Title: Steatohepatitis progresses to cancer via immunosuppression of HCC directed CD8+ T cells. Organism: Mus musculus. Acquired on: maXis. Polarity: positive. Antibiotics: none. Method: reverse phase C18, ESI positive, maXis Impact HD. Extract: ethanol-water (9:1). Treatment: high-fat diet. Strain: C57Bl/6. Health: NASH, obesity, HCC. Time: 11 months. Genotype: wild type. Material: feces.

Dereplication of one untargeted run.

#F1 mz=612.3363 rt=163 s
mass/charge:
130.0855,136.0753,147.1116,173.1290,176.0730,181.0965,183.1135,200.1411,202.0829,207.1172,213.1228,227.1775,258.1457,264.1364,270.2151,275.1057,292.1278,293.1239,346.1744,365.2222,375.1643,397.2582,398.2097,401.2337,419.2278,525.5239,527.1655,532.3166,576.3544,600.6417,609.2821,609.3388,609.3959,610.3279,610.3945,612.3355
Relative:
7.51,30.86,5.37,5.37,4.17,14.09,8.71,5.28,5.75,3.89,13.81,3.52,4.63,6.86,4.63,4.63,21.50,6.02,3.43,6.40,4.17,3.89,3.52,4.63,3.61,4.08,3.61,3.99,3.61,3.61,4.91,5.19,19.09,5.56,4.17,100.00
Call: Composition C30H47N5NaO7+; not identified further. This ion alone may not settle the call. Confidence 0.90.

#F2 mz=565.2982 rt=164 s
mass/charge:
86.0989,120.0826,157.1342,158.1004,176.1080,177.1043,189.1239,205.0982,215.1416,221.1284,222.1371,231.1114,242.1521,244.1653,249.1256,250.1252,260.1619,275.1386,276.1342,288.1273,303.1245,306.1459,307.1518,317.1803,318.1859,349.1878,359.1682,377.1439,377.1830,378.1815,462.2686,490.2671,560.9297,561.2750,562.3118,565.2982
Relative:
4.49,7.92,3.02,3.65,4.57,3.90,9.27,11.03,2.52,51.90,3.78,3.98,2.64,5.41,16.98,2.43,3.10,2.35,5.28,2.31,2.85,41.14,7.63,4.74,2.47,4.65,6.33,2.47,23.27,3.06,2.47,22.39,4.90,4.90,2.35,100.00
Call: Assigned ions: 490.2671 C24H36N5O6+, 377.1830 C18H25N4O5+, 306.1459 C15H20N3O4+, 221.1284 C12H17N2O2+, 205.0982 C11H13N2O2+, 189.1239 C8H17N2O3+. C26H41N6O8+; most likely C26H40N6O8 as [M+H]+. No structure assigned. Class: Polypeptides. Confidence 0.97.

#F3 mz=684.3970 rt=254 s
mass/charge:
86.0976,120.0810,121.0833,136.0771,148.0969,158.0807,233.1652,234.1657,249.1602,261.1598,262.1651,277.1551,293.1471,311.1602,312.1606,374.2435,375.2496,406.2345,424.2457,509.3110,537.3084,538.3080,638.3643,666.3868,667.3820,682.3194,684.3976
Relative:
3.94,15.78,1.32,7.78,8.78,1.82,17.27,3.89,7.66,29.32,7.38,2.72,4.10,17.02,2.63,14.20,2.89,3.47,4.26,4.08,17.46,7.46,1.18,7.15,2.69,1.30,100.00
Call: Fragment formulas: 537.3084 C30H41N4O5+, 374.2435 C21H32N3O3+, 311.1602 C15H23N2O5+, 261.1598 C15H21N2O2+, 233.1652 C14H21N2O+, 120.0810 C8H10N+. C36H54N5O8+; most likely C36H53N5O8 as [M+H]+. No structure assigned. Class: Carboxylic acids and derivatives. Confidence 0.98.

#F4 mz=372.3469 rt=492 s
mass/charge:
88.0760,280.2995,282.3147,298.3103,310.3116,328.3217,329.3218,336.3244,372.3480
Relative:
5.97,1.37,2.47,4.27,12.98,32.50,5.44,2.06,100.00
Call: Main product ions: 328.3217 C20H42NO2+, 310.3116 C20H40NO+, 298.3103 C19H40NO+, 88.0760 C4H10NO+. Composition C22H46NO3+; not identified further. Confidence 0.99.
